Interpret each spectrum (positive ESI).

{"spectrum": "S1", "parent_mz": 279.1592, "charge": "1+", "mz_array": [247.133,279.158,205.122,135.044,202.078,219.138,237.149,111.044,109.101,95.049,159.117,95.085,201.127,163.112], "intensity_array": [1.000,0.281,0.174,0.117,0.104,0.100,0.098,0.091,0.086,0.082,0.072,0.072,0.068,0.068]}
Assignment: The ion is C16H23O4+. Confidence 1.00. Eluted at 8.6 min.
Assigned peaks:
  m/z 279.158 precursor
  m/z 247.133 C15H19O3+ (CH4O lost)
  m/z 237.149 C14H21O3+ (C2H2O lost)
  m/z 219.138 C14H19O2+ (C2H4O2 lost)
  m/z 205.122 C13H17O2+ (C3H6O2 lost)
  m/z 201.127 C14H17O+ (C2H6O3 lost)
  m/z 163.112 C11H15O+
  m/z 159.117 C12H15+
  m/z 135.044 C8H7O2+
  m/z 111.044 C6H7O2+
  m/z 109.101 C8H13+
  m/z 95.085 C7H11+
  m/z 95.049 C6H7O+

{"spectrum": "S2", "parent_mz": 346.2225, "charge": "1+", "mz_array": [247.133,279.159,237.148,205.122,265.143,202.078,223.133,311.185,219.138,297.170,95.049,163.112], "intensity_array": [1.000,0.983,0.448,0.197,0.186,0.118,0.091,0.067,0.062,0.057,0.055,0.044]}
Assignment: Likely formula C17H28O6 ([M+NH4]+, ion C17H32NO6+). Confidence 0.99. Eluted at 8.6 min.
Assigned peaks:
  m/z 311.185 C17H27O5+ (H2O + NH3 lost)
  m/z 297.170 C16H25O5+ (CH7NO lost)
  m/z 279.159 C16H23O4+ (CH9NO2 lost)
  m/z 265.143 C15H21O4+ (C2H11NO2 lost)
  m/z 247.133 C15H19O3+ (C2H13NO3 lost)
  m/z 237.148 C14H21O3+
  m/z 219.138 C14H19O2+
  m/z 163.112 C11H15O+
  m/z 95.049 C6H7O+

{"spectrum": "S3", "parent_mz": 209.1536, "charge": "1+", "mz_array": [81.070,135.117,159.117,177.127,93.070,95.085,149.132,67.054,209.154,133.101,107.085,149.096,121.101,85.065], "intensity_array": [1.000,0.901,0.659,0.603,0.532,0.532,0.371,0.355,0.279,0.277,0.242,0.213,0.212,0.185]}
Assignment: The ion is C13H21O2+. Confidence 1.00. Eluted at 8.6 min.
Assigned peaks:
  m/z 209.154 precursor
  m/z 177.127 C12H17O+ (CH4O lost)
  m/z 159.117 C12H15+ (CH6O2 lost)
  m/z 149.132 C11H17+ (C2H4O2 lost)
  m/z 149.096 C10H13O+ (C3H8O lost)
  m/z 135.117 C10H15+ (C3H6O2 lost)
  m/z 133.101 C10H13+ (C3H8O2 lost)
  m/z 107.085 C8H11+
  m/z 95.085 C7H11+
  m/z 93.070 C7H9+
  m/z 85.065 C5H9O+
  m/z 81.070 C6H9+
  m/z 67.054 C5H7+

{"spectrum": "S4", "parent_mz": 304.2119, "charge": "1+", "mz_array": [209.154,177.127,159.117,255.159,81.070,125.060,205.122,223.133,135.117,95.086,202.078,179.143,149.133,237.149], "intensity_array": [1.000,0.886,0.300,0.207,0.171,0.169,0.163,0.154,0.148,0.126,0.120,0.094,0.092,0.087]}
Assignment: The ion is C15H30NO5+. Confidence 1.00. Eluted at 8.6 min.
Assigned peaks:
  m/z 255.159 C14H23O4+ (CH7NO lost)
  m/z 237.149 C14H21O3+ (CH9NO2 lost)
  m/z 223.133 C13H19O3+ (C2H11NO2 lost)
  m/z 209.154 C13H21O2+ (C2H9NO3 lost)
  m/z 205.122 C13H17O2+ (C2H13NO3 lost)
  m/z 179.143 C12H19O+
  m/z 177.127 C12H17O+
  m/z 159.117 C12H15+
  m/z 149.133 C11H17+
  m/z 135.117 C10H15+
  m/z 125.060 C7H9O2+
  m/z 95.086 C7H11+
  m/z 81.070 C6H9+

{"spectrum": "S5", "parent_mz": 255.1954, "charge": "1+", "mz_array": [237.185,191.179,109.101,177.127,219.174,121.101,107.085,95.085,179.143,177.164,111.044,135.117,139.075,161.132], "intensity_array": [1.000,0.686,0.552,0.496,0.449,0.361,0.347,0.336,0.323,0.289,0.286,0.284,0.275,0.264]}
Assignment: The ion is C15H27O3+. Confidence 1.00. Eluted at 8.6 min.
Assigned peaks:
  m/z 237.185 C15H25O2+ (H2O lost)
  m/z 219.174 C15H23O+ (2 H2O lost)
  m/z 191.179 C14H23+ (CH2O2 + H2O lost)
  m/z 179.143 C12H19O+ (C3H8O2 lost)
  m/z 177.164 C13H21+ (C2H6O3 lost)
  m/z 177.127 C12H17O+ (C3H10O2 lost)
  m/z 161.132 C12H17+ (C3H10O3 lost)
  m/z 139.075 C8H11O2+
  m/z 135.117 C10H15+
  m/z 111.044 C6H7O2+
  m/z 109.101 C8H13+
  m/z 107.085 C8H11+
  m/z 95.085 C7H11+

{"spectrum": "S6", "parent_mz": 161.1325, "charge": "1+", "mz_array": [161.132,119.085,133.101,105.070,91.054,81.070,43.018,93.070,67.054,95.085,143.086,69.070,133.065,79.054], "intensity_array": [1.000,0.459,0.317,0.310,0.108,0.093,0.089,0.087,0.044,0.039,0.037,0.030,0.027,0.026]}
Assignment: The ion is C12H17+. Confidence 0.99. Eluted at 8.7 min.
Assigned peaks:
  m/z 161.132 precursor
  m/z 133.101 C10H13+ (C2H4 lost)
  m/z 119.085 C9H11+ (C3H6 lost)
  m/z 105.070 C8H9+ (C4H8 lost)
  m/z 95.085 C7H11+ (C5H6 lost)
  m/z 93.070 C7H9+ (C5H8 lost)
  m/z 91.054 C7H7+ (C5H10 lost)
  m/z 81.070 C6H9+ (C6H8 lost)
  m/z 79.054 C6H7+ (C6H10 lost)
  m/z 69.070 C5H9+ (C7H8 lost)
  m/z 67.054 C5H7+ (C7H10 lost)

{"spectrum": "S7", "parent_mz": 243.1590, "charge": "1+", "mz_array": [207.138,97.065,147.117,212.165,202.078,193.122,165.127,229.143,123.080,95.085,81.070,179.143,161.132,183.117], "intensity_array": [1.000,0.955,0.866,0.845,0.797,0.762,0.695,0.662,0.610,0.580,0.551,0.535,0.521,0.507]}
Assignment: Likely formula C13H22O4 ([M+H]+, ion C13H23O4+). Confidence 0.89. Eluted at 8.7 min.
Assigned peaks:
  m/z 229.143 C12H21O4+ (CH2 lost)
  m/z 207.138 C13H19O2+ (2 H2O lost)
  m/z 193.122 C12H17O2+ (CH6O2 lost)
  m/z 179.143 C12H19O+ (CH2O2 + H2O lost)
  m/z 165.127 C11H17O+ (C2H6O3 lost)
  m/z 161.132 C12H17+ (CH6O4 lost)
  m/z 147.117 C11H15+ (C2H8O4 lost)
  m/z 97.065 C6H9O+
  m/z 95.085 C7H11+
  m/z 81.070 C6H9+

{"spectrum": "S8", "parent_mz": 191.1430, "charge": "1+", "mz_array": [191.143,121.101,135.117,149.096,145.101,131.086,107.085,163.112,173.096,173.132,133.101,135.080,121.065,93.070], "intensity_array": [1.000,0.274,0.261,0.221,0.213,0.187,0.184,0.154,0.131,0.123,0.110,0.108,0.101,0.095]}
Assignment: The ion is C13H19O+. Confidence 1.00. Eluted at 8.7 min.
Assigned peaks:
  m/z 191.143 precursor
  m/z 173.132 C13H17+ (H2O lost)
  m/z 163.112 C11H15O+ (C2H4 lost)
  m/z 149.096 C10H13O+ (C3H6 lost)
  m/z 145.101 C11H13+ (C2H6O lost)
  m/z 135.117 C10H15+ (C3H4O lost)
  m/z 135.080 C9H11O+ (C4H8 lost)
  m/z 133.101 C10H13+ (C3H6O lost)
  m/z 131.086 C10H11+ (C3H8O lost)
  m/z 121.065 C8H9O+ (C5H10 lost)
  m/z 107.085 C8H11+ (C5H8O lost)
  m/z 93.070 C7H9+ (C6H10O lost)

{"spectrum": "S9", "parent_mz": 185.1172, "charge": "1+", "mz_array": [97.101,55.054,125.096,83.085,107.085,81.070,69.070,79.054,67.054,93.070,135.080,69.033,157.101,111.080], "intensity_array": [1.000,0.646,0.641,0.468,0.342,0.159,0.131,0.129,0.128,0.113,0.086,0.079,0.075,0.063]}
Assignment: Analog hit: Azelaic acid | O=C(O)CCCCCCCC(=O)O | [M+H-H2O]+ | delta +14.0157 | +CH2. Ion formula C10H17O3+. Suggests one more CH2 (methylated form or homolog). Treat the relationship as a lead only. Eluted at 8.7 min.
Assigned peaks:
  m/z 135.080 C9H11O+ (CH6O2 lost)
  m/z 125.096 C8H13O+ (C2H4O2 lost)
  m/z 111.080 C7H11O+ (C3H6O2 lost)
  m/z 107.085 C8H11+ (C2H6O3 lost)
  m/z 97.101 C7H13+ (C3H4O3 lost)
  m/z 93.070 C7H9+ (C3H8O3 lost)
  m/z 83.085 C6H11+
  m/z 81.070 C6H9+
  m/z 79.054 C6H7+
  m/z 69.070 C5H9+
  m/z 69.033 C4H5O+
  m/z 67.054 C5H7+
  m/z 55.054 C4H7+

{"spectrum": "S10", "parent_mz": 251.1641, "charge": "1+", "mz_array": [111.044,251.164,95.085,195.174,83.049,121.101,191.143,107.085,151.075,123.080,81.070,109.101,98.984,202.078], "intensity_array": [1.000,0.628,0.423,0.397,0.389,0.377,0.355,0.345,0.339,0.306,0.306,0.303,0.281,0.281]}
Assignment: The ion is C15H23O3+. Confidence 1.00. Eluted at 8.7 min.
Assigned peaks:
  m/z 251.164 precursor
  m/z 195.174 C13H23O+ (C2O2 lost)
  m/z 191.143 C13H19O+ (C2H4O2 lost)
  m/z 151.075 C9H11O2+
  m/z 111.044 C6H7O2+
  m/z 109.101 C8H13+
  m/z 107.085 C8H11+
  m/z 95.085 C7H11+
  m/z 83.049 C5H7O+
  m/z 81.070 C6H9+

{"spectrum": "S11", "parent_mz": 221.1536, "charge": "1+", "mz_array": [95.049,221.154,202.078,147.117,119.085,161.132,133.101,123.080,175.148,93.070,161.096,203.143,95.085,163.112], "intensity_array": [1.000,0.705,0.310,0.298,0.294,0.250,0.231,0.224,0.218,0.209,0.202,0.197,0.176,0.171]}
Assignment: The ion is C14H21O2+. Confidence 1.00. Eluted at 8.8 min.
Assigned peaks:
  m/z 221.154 precursor
  m/z 203.143 C14H19O+ (H2O lost)
  m/z 175.148 C13H19+ (CH2O2 lost)
  m/z 163.112 C11H15O+ (C3H6O lost)
  m/z 161.132 C12H17+ (C2H4O2 lost)
  m/z 161.096 C11H13O+ (C3H8O lost)
  m/z 147.117 C11H15+ (C3H6O2 lost)
  m/z 133.101 C10H13+ (C4H8O2 lost)
  m/z 119.085 C9H11+
  m/z 95.085 C7H11+
  m/z 95.049 C6H7O+
  m/z 93.070 C7H9+

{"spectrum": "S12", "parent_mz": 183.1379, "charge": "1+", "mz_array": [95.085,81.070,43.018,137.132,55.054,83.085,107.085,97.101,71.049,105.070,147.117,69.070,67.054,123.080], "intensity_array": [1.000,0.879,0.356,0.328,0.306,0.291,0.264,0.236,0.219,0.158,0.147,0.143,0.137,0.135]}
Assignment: The ion is C11H19O2+. Confidence 1.00. Eluted at 8.8 min.
Assigned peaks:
  m/z 147.117 C11H15+ (2 H2O lost)
  m/z 137.132 C10H17+ (CH2O2 lost)
  m/z 107.085 C8H11+ (C3H8O2 lost)
  m/z 105.070 C8H9+ (C3H10O2 lost)
  m/z 97.101 C7H13+ (C4H6O2 lost)
  m/z 95.085 C7H11+ (C4H8O2 lost)
  m/z 83.085 C6H11+
  m/z 81.070 C6H9+
  m/z 71.049 C4H7O+
  m/z 69.070 C5H9+
  m/z 67.054 C5H7+
  m/z 55.054 C4H7+
  m/z 43.018 C2H3O+

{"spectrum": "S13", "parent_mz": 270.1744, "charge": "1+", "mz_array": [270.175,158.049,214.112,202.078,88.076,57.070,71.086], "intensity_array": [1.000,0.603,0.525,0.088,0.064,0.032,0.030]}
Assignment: Likely formula C12H23N5S ([M+H]+, ion C12H24N5S+). Class: Triazines. Confidence 0.94. Eluted at 8.8 min.
Structure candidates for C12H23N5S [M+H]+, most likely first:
  0.45 CSc1nc(NC(C)(C)C)nc(NC(C)(C)C)n1
  0.55 something else
Assigned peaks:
  m/z 270.175 precursor
  m/z 214.112 C8H16N5S+ (C4H8 lost)
  m/z 71.086 C5H11+
  m/z 57.070 C4H9+

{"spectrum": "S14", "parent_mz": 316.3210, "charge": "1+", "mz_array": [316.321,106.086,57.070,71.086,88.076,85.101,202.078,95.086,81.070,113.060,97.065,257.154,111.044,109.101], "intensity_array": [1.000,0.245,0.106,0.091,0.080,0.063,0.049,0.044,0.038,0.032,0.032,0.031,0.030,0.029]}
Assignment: The ion is C19H42NO2+. Confidence 1.00. Eluted at 8.8 min.
Assigned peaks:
  m/z 316.321 precursor
  m/z 109.101 C8H13+
  m/z 97.065 C6H9O+
  m/z 95.086 C7H11+
  m/z 85.101 C6H13+
  m/z 81.070 C6H9+
  m/z 71.086 C5H11+
  m/z 57.070 C4H9+

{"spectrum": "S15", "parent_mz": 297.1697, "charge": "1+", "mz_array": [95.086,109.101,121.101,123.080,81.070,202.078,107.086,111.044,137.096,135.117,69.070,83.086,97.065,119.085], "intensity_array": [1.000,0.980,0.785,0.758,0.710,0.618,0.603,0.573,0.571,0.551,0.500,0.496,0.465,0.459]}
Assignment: Ion formula probably C16H25O5+. Confidence 0.81. Eluted at 8.8 min.
Assigned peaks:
  m/z 137.096 C9H13O+
  m/z 135.117 C10H15+
  m/z 119.085 C9H11+
  m/z 111.044 C6H7O2+
  m/z 109.101 C8H13+
  m/z 107.086 C8H11+
  m/z 97.065 C6H9O+
  m/z 95.086 C7H11+
  m/z 83.086 C6H11+
  m/z 81.070 C6H9+
  m/z 69.070 C5H9+

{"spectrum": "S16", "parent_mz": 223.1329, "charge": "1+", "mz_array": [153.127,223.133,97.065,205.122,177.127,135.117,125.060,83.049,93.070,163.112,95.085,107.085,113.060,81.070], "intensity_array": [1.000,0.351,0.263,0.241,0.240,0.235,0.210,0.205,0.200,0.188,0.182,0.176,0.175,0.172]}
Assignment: The ion is C13H19O3+. Confidence 1.00. Eluted at 8.8 min.
Assigned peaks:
  m/z 223.133 precursor
  m/z 205.122 C13H17O2+ (H2O lost)
  m/z 177.127 C12H17O+ (CH2O2 lost)
  m/z 163.112 C11H15O+ (C2H4O2 lost)
  m/z 153.127 C10H17O+ (C3H2O2 lost)
  m/z 135.117 C10H15+ (C3H4O3 lost)
  m/z 125.060 C7H9O2+ (C6H10O lost)
  m/z 113.060 C6H9O2+
  m/z 107.085 C8H11+
  m/z 97.065 C6H9O+
  m/z 95.085 C7H11+
  m/z 93.070 C7H9+
  m/z 83.049 C5H7O+
  m/z 81.070 C6H9+

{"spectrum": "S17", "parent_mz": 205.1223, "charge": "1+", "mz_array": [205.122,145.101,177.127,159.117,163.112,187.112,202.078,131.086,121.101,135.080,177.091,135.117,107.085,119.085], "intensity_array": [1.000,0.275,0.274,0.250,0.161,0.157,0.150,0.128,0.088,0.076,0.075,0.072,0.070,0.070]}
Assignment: The ion is C13H17O2+. Confidence 1.00. Eluted at 8.9 min.
Assigned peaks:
  m/z 205.122 precursor
  m/z 187.112 C13H15O+ (H2O lost)
  m/z 177.127 C12H17O+ (CO lost)
  m/z 177.091 C11H13O2+ (C2H4 lost)
  m/z 163.112 C11H15O+ (C2H2O lost)
  m/z 159.117 C12H15+ (CH2O2 lost)
  m/z 145.101 C11H13+ (C2H4O2 lost)
  m/z 135.117 C10H15+ (C3H2O2 lost)
  m/z 135.080 C9H11O+ (C4H6O lost)
  m/z 131.086 C10H11+ (C3H6O2 lost)
  m/z 119.085 C9H11+ (C4H6O2 lost)
  m/z 107.085 C8H11+ (C5H6O2 lost)

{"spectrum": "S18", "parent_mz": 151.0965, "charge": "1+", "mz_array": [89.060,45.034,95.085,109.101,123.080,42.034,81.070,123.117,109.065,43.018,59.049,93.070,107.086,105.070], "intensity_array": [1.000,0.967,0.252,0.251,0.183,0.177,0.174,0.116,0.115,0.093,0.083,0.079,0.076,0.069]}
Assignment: Likely formula C6H14O4 ([M+H]+, ion C6H15O4+). Confidence 0.99. Eluted at 8.9 min.
Structure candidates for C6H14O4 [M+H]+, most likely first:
  0.13 Triethylene glycol, OCCOCCOCCO
  0.87 something else
Assigned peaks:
  m/z 89.060 C4H9O2+ (C2H6O2 lost)
  m/z 59.049 C3H7O+ (C3H8O3 lost)
  m/z 45.034 C2H5O+
  m/z 43.018 C2H3O+

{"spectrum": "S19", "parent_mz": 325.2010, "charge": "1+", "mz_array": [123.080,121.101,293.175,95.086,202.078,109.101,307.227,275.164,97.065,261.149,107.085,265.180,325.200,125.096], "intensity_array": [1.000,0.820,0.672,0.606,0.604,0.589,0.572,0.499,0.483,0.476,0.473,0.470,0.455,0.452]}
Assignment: The ion is C18H29O5+. Confidence 0.99. Eluted at 8.9 min.
Assigned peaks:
  m/z 325.200 precursor
  m/z 293.175 C17H25O4+ (CH4O lost)
  m/z 275.164 C17H23O3+ (CH6O2 lost)
  m/z 265.180 C16H25O3+ (C2H4O2 lost)
  m/z 261.149 C16H21O3+ (C2H8O2 lost)
  m/z 125.096 C8H13O+
  m/z 109.101 C8H13+
  m/z 107.085 C8H11+
  m/z 97.065 C6H9O+
  m/z 95.086 C7H11+

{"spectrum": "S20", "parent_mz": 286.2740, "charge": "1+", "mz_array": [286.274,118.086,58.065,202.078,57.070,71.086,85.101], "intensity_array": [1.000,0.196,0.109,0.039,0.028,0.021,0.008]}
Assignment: The ion is C17H36NO2+. Confidence 1.00. Eluted at 8.9 min.
Structure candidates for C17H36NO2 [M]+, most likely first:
  0.43 2-carboxyethyl-dodecyl-dimethylazanium, CCCCCCCCCCCC[N+](C)(C)CCC(=O)O
  0.57 something else
Assigned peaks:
  m/z 286.274 precursor
  m/z 118.086 C5H12NO2+
  m/z 85.101 C6H13+
  m/z 71.086 C5H11+
  m/z 58.065 C3H8N+
  m/z 57.070 C4H9+

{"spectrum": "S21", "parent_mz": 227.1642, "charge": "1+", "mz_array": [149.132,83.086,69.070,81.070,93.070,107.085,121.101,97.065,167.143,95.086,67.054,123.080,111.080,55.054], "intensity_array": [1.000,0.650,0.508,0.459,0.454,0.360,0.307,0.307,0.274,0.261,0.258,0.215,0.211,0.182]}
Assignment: Likely formula C13H22O3 ([M+H]+, ion C13H23O3+). Confidence 0.75. Eluted at 8.9 min.
Assigned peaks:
  m/z 167.143 C11H19O+ (C2H4O2 lost)
  m/z 149.132 C11H17+ (C2H6O3 lost)
  m/z 111.080 C7H11O+
  m/z 107.085 C8H11+
  m/z 97.065 C6H9O+
  m/z 95.086 C7H11+
  m/z 93.070 C7H9+
  m/z 83.086 C6H11+
  m/z 81.070 C6H9+
  m/z 69.070 C5H9+
  m/z 67.054 C5H7+
  m/z 55.054 C4H7+

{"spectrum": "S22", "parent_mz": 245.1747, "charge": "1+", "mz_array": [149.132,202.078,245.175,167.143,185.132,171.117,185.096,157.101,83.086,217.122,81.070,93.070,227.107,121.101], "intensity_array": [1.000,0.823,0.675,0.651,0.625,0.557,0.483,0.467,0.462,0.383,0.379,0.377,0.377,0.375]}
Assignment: Likely formula C13H24O4 ([M+H]+, ion C13H25O4+). Confidence 0.92. Eluted at 8.9 min.
Structure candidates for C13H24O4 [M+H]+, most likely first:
  0.37 12-methoxy-12-oxododecanoic acid, COC(=O)CCCCCCCCCCC(=O)O
  0.11 Brassylic acid, O=C(O)CCCCCCCCCCCC(=O)O
  0.52 something else
Assigned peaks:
  m/z 245.175 precursor
  m/z 167.143 C11H19O+ (C2H6O3 lost)
  m/z 157.101 C12H13+ (CH12O4 lost)
  m/z 149.132 C11H17+ (C2H8O4 lost)
  m/z 93.070 C7H9+
  m/z 83.086 C6H11+
  m/z 81.070 C6H9+

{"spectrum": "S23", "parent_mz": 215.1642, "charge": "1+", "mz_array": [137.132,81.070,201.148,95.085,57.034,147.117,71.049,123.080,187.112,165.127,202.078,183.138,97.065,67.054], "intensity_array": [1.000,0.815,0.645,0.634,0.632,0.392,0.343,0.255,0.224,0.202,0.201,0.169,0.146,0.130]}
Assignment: Likely formula C12H22O3 ([M+H]+, ion C12H23O3+). Confidence 0.99. Eluted at 8.9 min.
Assigned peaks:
  m/z 201.148 C11H21O3+ (CH2 lost)
  m/z 183.138 C11H19O2+ (CH4O lost)
  m/z 165.127 C11H17O+ (CH6O2 lost)
  m/z 147.117 C11H15+ (CH8O3 lost)
  m/z 137.132 C10H17+ (C2H6O3 lost)
  m/z 97.065 C6H9O+
  m/z 95.085 C7H11+
  m/z 81.070 C6H9+
  m/z 71.049 C4H7O+
  m/z 67.054 C5H7+
  m/z 57.034 C3H5O+

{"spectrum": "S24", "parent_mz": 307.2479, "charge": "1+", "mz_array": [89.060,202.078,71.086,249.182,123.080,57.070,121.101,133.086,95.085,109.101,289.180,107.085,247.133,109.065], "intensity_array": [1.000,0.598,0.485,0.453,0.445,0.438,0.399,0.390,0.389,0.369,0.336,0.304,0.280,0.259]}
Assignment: Likely formula C16H34O5 ([M+H]+, ion C16H35O5+). Confidence 0.95. Eluted at 9.0 min.
Structure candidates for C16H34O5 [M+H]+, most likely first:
  0.12 CCCCCCCCOCCOCCOCCOCCO
  0.88 something else
Assigned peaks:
  m/z 133.086 C6H13O3+
  m/z 109.101 C8H13+
  m/z 109.065 C7H9O+
  m/z 107.085 C8H11+
  m/z 95.085 C7H11+
  m/z 89.060 C4H9O2+
  m/z 71.086 C5H11+
  m/z 57.070 C4H9+

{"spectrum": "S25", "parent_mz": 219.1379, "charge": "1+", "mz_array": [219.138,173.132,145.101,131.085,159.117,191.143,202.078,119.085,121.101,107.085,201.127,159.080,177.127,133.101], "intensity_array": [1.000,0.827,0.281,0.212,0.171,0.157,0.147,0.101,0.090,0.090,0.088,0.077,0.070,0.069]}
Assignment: The ion is C14H19O2+. Confidence 1.00. Eluted at 9.0 min.
Assigned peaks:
  m/z 219.138 precursor
  m/z 201.127 C14H17O+ (H2O lost)
  m/z 191.143 C13H19O+ (CO lost)
  m/z 177.127 C12H17O+ (C2H2O lost)
  m/z 173.132 C13H17+ (CH2O2 lost)
  m/z 159.117 C12H15+ (C2H4O2 lost)
  m/z 159.080 C11H11O+ (C3H8O lost)
  m/z 145.101 C11H13+ (C3H6O2 lost)
  m/z 133.101 C10H13+ (C4H6O2 lost)
  m/z 131.085 C10H11+ (C4H8O2 lost)
  m/z 119.085 C9H11+
  m/z 107.085 C8H11+

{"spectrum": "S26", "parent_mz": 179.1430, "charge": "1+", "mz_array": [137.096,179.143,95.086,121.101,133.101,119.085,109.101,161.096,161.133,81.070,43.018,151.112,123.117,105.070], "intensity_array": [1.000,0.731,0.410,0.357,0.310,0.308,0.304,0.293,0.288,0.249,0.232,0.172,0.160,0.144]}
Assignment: The ion is C12H19O+. Confidence 1.00. Eluted at 9.0 min.
Assigned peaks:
  m/z 179.143 precursor
  m/z 161.133 C12H17+ (H2O lost)
  m/z 151.112 C10H15O+ (C2H4 lost)
  m/z 137.096 C9H13O+ (C3H6 lost)
  m/z 133.101 C10H13+ (C2H6O lost)
  m/z 123.117 C9H15+ (C3H4O lost)
  m/z 119.085 C9H11+ (C3H8O lost)
  m/z 109.101 C8H13+ (C4H6O lost)
  m/z 105.070 C8H9+ (C4H10O lost)
  m/z 95.086 C7H11+ (C5H8O lost)
  m/z 81.070 C6H9+ (C6H10O lost)
  m/z 43.018 C2H3O+

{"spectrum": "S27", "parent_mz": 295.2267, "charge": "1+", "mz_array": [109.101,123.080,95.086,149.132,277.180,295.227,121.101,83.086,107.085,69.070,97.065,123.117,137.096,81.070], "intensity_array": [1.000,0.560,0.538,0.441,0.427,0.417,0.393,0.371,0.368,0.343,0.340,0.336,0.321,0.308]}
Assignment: The ion is C18H31O3+. Confidence 1.00. Eluted at 9.0 min.
Assigned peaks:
  m/z 295.227 precursor
  m/z 149.132 C11H17+
  m/z 137.096 C9H13O+
  m/z 123.117 C9H15+
  m/z 109.101 C8H13+
  m/z 107.085 C8H11+
  m/z 97.065 C6H9O+
  m/z 95.086 C7H11+
  m/z 83.086 C6H11+
  m/z 81.070 C6H9+
  m/z 69.070 C5H9+

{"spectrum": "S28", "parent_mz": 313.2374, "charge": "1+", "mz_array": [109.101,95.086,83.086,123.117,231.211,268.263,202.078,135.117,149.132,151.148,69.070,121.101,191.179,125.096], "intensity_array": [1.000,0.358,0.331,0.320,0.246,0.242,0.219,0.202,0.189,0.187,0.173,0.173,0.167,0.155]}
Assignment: The ion is C18H33O4+. Confidence 1.00. Eluted at 9.0 min.
Assigned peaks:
  m/z 231.211 C17H27+ (CH6O4 lost)
  m/z 191.179 C14H23+
  m/z 151.148 C11H19+
  m/z 149.132 C11H17+
  m/z 135.117 C10H15+
  m/z 125.096 C8H13O+
  m/z 123.117 C9H15+
  m/z 109.101 C8H13+
  m/z 95.086 C7H11+
  m/z 83.086 C6H11+
  m/z 69.070 C5H9+

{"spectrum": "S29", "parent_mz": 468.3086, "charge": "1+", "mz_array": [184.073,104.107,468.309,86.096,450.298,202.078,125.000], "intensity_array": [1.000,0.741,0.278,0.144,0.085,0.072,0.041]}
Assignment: Level 3: LPC 14:0 | C22H46NO7P | [M+H]+. The spectrum gives chain length, not branching or attachment site. Eluted at 9.0 min.
Assigned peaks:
  m/z 468.309 precursor
  m/z 450.298 C22H45NO6P+ (H2O lost)
  m/z 184.073 C5H15NO4P+
  m/z 125.000 C2H6O4P+
  m/z 104.107 C5H14NO+
  m/z 86.096 C5H12N+

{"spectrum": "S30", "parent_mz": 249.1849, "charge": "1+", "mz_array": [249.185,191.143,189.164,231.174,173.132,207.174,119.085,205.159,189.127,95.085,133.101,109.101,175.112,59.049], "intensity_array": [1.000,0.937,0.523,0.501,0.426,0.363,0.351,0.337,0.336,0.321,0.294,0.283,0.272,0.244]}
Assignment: The ion is C16H25O2+. Confidence 1.00. Eluted at 9.0 min.
Assigned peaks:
  m/z 249.185 precursor
  m/z 231.174 C16H23O+ (H2O lost)
  m/z 207.174 C14H23O+ (C2H2O lost)
  m/z 205.159 C14H21O+ (C2H4O lost)
  m/z 191.143 C13H19O+ (C3H6O lost)
  m/z 189.164 C14H21+ (C2H4O2 lost)
  m/z 189.127 C13H17O+ (C3H8O lost)
  m/z 175.112 C12H15O+ (C4H10O lost)
  m/z 173.132 C13H17+ (C3H8O2 lost)
  m/z 133.101 C10H13+
  m/z 119.085 C9H11+
  m/z 109.101 C8H13+
  m/z 95.085 C7H11+
  m/z 59.049 C3H7O+

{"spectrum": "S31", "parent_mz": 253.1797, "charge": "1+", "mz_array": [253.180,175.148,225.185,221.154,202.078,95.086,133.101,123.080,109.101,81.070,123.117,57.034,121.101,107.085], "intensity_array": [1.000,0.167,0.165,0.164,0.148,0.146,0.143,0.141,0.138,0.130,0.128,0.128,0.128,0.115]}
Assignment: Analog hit: 5-hydroxyculmorin | CC1(C)C(O)CCC2(C)C3C(O)CC2(C)C(O)C31 | [M+H-2H2O]+ | delta +34.0055 | +H2O2. Ion formula C15H25O3+. Treat the relationship as a lead only. Eluted at 9.0 min.
Assigned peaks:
  m/z 253.180 precursor
  m/z 225.185 C14H25O2+ (CO lost)
  m/z 175.148 C13H19+ (C2H6O3 lost)
  m/z 133.101 C10H13+
  m/z 123.117 C9H15+
  m/z 109.101 C8H13+
  m/z 107.085 C8H11+
  m/z 95.086 C7H11+
  m/z 81.070 C6H9+

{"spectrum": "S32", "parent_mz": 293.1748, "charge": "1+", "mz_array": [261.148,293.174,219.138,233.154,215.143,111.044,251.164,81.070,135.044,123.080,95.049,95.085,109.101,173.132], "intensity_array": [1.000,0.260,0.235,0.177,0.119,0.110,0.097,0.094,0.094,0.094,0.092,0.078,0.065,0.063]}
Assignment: The ion is C17H25O4+. Confidence 1.00. Eluted at 9.1 min.
Assigned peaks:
  m/z 293.174 precursor
  m/z 261.148 C16H21O3+ (CH4O lost)
  m/z 251.164 C15H23O3+ (C2H2O lost)
  m/z 233.154 C15H21O2+ (C2H4O2 lost)
  m/z 219.138 C14H19O2+ (C3H6O2 lost)
  m/z 215.143 C15H19O+ (C2H6O3 lost)
  m/z 173.132 C13H17+
  m/z 135.044 C8H7O2+
  m/z 111.044 C6H7O2+
  m/z 109.101 C8H13+
  m/z 95.085 C7H11+
  m/z 95.049 C6H7O+
  m/z 81.070 C6H9+

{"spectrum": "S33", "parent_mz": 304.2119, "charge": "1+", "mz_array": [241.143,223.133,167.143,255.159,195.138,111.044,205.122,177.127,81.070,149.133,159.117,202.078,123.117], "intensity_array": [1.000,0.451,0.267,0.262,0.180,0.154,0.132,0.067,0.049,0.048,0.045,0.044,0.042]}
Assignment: Likely formula C15H26O5 ([M+NH4]+, ion C15H30NO5+). Confidence 0.98. Eluted at 9.1 min.
Assigned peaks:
  m/z 255.159 C14H23O4+ (CH7NO lost)
  m/z 241.143 C13H21O4+ (C2H9NO lost)
  m/z 223.133 C13H19O3+ (C2H11NO2 lost)
  m/z 205.122 C13H17O2+ (C2H13NO3 lost)
  m/z 195.138 C12H19O2+
  m/z 177.127 C12H17O+
  m/z 167.143 C11H19O+
  m/z 159.117 C12H15+
  m/z 149.133 C11H17+
  m/z 123.117 C9H15+
  m/z 111.044 C6H7O2+
  m/z 81.070 C6H9+

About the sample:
Mass spectrometer: Orbitrap Exploris 120
Study design: Interlaboratory LC-MS comparison of marine dissolved organic matter and algal extracts. Samples include an algal extract, a marine DOM sample, and mixtures of the two at different ratios, measured in triplicate with blanks and QC.
Preparation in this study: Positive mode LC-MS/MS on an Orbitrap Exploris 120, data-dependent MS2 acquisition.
Sample: method: positive mode, MS2, Orbitrap Exploris 120; material: algal extract mixed with marine dissolved organic matter
Dataset: DOM Interlab LCMS Study - Lab 19
Accession: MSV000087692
